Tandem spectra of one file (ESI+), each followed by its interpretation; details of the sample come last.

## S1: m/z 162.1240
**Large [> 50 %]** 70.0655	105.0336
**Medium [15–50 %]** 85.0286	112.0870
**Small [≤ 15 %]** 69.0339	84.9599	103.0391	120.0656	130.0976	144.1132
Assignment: Assigned ions: 112.0870 C5H10N3+, 85.0286 C4H5O2+, 70.0655 C4H8N+, 69.0339 C4H5O+. C6H16N3O2+; most likely C6H15N3O2 as [M+H]+. No structure assigned. It comes off at 23 s.

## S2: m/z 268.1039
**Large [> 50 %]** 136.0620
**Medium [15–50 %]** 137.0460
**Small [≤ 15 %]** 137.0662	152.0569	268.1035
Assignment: Assigned ions: 152.0569 C5H6N5O+, 137.0460 C5H5N4O+, 136.0620 C5H6N5+. [M+H]+ of C10H13N5O4: Adenosine, Nc1ncnc2c1ncn2C1OC(CO)C(O)C1O. Likely class: Purine nucleosides. It comes off at 24 s.
Structure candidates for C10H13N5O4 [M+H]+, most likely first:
  92% Adenosine, Nc1ncnc2c1ncn2C1OC(CO)C(O)C1O
  8% other

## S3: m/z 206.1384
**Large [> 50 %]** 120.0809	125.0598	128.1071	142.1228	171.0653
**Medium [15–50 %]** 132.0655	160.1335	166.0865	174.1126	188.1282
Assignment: Fragments: 128.1071 C7H14NO+, 120.0809 C8H10N+. C9H20NO4+; most likely C9H19NO4 as [M+H]+. No structure assigned. Likely class: Carboxylic acids and derivatives. It comes off at 32 s.
Structure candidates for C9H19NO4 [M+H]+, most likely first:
  32% CC(C)CC(NC(C)C(O)O)C(=O)O
  7% CCC(C)C(NC(C)C(O)O)C(=O)O
  61% other

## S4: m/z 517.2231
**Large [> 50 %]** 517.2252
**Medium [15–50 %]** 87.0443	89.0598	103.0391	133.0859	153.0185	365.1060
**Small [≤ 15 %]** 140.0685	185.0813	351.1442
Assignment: Fragment formulas: 351.1442 C16H24NaO7+, 153.0185 C7H5O4+, 133.0859 C6H13O3+, 103.0391 C4H7O3+, 89.0598 C4H9O2+, 87.0443 C4H7O2+. C22H38NaO12+; most likely C22H38O12 as [M+Na]+. No structure assigned. It comes off at 124 s.

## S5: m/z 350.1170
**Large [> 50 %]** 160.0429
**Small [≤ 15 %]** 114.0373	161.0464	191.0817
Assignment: Fragment formulas: 191.0817 C10H11N2O2+, 160.0429 C6H10NO2S+, 114.0373 C5H8NS+. C16H20N3O4S+; most likely C16H19N3O4S as [M+H]+. No structure assigned. It comes off at 130 s.
Structure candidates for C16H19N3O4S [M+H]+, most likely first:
  30% Ampicillin, CC1(C)SC2C(NC(=O)C(N)c3ccccc3)C(=O)N2C1C(=O)O
  13% CC1(C)SC(C2NC(=O)C(c3ccccc3)NC2=O)NC1C(=O)O
  57% other

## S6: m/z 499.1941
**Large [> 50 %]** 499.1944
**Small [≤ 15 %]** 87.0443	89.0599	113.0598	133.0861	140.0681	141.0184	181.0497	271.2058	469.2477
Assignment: C25H32NaO9+; most likely C25H32O9 as [M+Na]+. No structure assigned. Another ion of the same compound would help confirm this. It comes off at 142 s.

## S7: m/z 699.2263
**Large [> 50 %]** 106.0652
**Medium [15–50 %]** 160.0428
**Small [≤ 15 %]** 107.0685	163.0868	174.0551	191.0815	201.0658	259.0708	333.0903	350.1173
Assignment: Fragments: 160.0428 C6H10NO2S+, 106.0652 C7H8N+. Composition C32H39N6O8S2+; not identified further. Likely class: Peptidomimetics. It comes off at 155 s.

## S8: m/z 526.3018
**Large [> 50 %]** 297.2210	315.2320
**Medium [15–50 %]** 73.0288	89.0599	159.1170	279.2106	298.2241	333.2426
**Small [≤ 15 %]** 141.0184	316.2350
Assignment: Main product ions: 333.2426 C21H33O3+, 315.2320 C21H31O2+, 297.2210 C21H29O+, 279.2106 C21H27+. C27H44NO9+; most likely C27H40O9 as [M+NH4]+. No structure assigned. Likely class: Steroids and steroid derivatives. It comes off at 155 s.

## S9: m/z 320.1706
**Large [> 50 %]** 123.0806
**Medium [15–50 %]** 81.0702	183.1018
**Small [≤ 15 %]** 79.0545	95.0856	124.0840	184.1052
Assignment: Main product ions: 183.1018 C10H15O3+, 123.0806 C8H11O+. C14H26NO7+; most likely C14H22O7 as [M+NH4]+. No structure assigned. It comes off at 158 s.
Structure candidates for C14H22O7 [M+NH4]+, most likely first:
  10% (3,4-diacetyloxy-5,6-dimethyloxan-2-yl)methyl acetate, CC(=O)OCC1OC(C)C(C)C(OC(C)=O)C1OC(C)=O
  3% CC(=O)OCC1OC(C)C(OC(C)=O)C(OC(C)=O)C1C
  87% other

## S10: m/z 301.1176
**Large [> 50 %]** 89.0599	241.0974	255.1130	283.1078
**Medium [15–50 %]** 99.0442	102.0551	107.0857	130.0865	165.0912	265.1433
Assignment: Fragments: 283.1078 C16H15N2O3+, 241.0974 C14H13N2O2+. Tentative composition C16H17N2O4+. It comes off at 163 s.

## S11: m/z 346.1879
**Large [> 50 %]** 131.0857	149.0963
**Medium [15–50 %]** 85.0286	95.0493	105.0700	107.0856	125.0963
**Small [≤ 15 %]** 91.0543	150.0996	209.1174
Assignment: Main product ions: 149.0963 C10H13O+, 131.0857 C10H11+, 107.0856 C8H11+, 85.0286 C4H5O2+. C16H28NO7+; most likely C16H24O7 as [M+NH4]+. No structure assigned. It comes off at 169 s.

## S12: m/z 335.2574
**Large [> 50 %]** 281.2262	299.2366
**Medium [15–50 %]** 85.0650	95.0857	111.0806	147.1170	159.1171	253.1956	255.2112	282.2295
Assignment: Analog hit: pregnenolone | CC(=O)C1CCC2C3CC=C4CC(O)CCC4(C)C3CCC12C | [M+H]+ | delta +18.0106 | +H2O. (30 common, 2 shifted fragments) Ion formula C21H35O3+. The formula is firmer than the structure. It comes off at 175 s.

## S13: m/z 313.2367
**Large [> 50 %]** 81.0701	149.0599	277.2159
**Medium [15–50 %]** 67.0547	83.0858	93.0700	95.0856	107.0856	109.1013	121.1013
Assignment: Fragments: 277.2159 C18H29O2+, 149.0599 C9H9O2+. Level 3: related to FA 18:1;O2, with -H2 (-2.0157 Da). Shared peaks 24, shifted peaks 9. That gives C18H32O4 ([M+H]+). The link is tentative. It comes off at 178 s.

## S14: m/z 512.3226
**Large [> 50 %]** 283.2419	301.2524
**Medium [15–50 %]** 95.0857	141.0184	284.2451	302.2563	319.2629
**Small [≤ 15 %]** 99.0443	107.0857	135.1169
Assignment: Peaks explained: 319.2629 C21H35O2+, 301.2524 C21H33O+, 283.2419 C21H31+, 141.0184 C6H5O4+, 107.0857 C8H11+, 95.0857 C7H11+. C27H46NO8+; most likely C27H42O8 as [M+NH4]+. No structure assigned. Likely class: Steroids and steroid derivatives. It comes off at 198 s.
Structure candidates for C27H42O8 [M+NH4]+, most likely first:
  19% CC(=O)C1CCC2C3CCC4CC(OC5OC(C(=O)O)C(O)C(O)C5O)CCC4(C)C3CCC12C (in silico)
  81% other

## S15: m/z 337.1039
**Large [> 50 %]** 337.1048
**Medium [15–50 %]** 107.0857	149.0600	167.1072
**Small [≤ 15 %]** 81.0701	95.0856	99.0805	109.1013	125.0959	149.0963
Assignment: Tentative composition C18H18NaO5+. It comes off at 200 s.

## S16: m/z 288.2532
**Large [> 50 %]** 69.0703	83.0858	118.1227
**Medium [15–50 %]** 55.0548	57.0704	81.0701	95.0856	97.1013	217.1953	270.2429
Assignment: Fragments: 118.1227 C6H16NO+, 83.0858 C6H11+, 81.0701 C6H9+, 69.0703 C5H9+. Composition C16H34NO3+; not identified further. It comes off at 206 s.

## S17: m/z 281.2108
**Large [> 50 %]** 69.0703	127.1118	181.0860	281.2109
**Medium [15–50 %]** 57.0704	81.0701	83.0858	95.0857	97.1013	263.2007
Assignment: Fragment formulas: 181.0860 C10H13O3+, 127.1118 C8H15O+, 97.1013 C7H13+, 95.0857 C7H11+, 83.0858 C6H11+, 69.0703 C5H9+. Composition C17H29O3+; not identified further. It comes off at 227 s.

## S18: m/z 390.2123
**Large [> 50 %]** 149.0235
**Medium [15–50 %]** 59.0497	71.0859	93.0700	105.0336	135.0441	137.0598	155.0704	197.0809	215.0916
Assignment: Fragments: 149.0235 C8H5O3+, 137.0598 C8H9O2+. C18H32NO8+; most likely C18H28O8 as [M+NH4]+. No structure assigned. It comes off at 227 s.

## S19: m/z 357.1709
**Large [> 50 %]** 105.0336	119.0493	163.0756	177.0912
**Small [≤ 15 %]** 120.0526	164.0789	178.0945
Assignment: Assigned ions: 177.0912 C11H13O2+, 163.0756 C10H11O2+. C21H25O5+; most likely C21H24O5 as [M+H]+. No structure assigned. Likely class: Benzene and substituted derivatives. It comes off at 271 s.

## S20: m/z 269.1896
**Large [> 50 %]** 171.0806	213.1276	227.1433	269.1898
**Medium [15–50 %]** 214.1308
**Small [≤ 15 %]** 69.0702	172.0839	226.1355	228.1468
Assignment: Peaks explained: 227.1433 C16H19O+, 213.1276 C15H17O+. Composition C19H25O+; not identified further. It comes off at 277 s.

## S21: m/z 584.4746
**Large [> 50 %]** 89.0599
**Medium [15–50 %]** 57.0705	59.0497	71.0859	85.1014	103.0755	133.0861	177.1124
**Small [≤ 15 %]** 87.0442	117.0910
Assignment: Peaks explained: 133.0861 C6H13O3+, 89.0599 C4H9O2+, 71.0859 C5H11+, 57.0705 C4H9+. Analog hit: Polidocanol | CCCCCCCCCCCCOCCOCCOCCOCCOCCOCCOCCOCCOCCO | [M+NH4]+ | delta -15.9949 | -O. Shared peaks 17, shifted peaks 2. That gives C30H62O9 ([M+NH4]+). Treat the relationship as a lead only. It comes off at 307 s.

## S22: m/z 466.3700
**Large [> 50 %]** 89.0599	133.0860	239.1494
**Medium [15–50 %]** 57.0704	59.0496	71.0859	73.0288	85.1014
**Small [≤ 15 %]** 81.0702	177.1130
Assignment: Peaks explained: 239.1494 C10H23O6+, 73.0288 C3H5O2+, 71.0859 C5H11+, 57.0704 C4H9+. C24H52NO7+; most likely C24H48O7 as [M+NH4]+. No structure assigned. It comes off at 310 s.
Structure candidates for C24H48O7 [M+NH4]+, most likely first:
  35% CCCCCCCCCCCCCC(=O)OCCOCCOCCOCCOCCO
  65% other

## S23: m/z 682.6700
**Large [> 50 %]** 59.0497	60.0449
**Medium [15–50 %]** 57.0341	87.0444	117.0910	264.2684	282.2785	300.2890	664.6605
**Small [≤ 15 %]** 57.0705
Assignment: Peaks explained: 664.6605 C43H86NO3+, 282.2785 C18H36NO+, 264.2684 C18H34N+, 117.0910 C6H13O2+, 60.0449 C2H6NO+, 59.0497 C3H7O+. C43H88NO4+; most likely C43H87NO4 as [M+H]+. No structure assigned. Likely class: Sphingolipids. It comes off at 371 s.

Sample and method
Organism or sample type: Homo sapiens
Instrument: Q Exactive
Sample metadata: extract: ethanol-water (9:1); method: C18 reverse phase, positive ESI, Q Exactive; time: day 3; material: feces
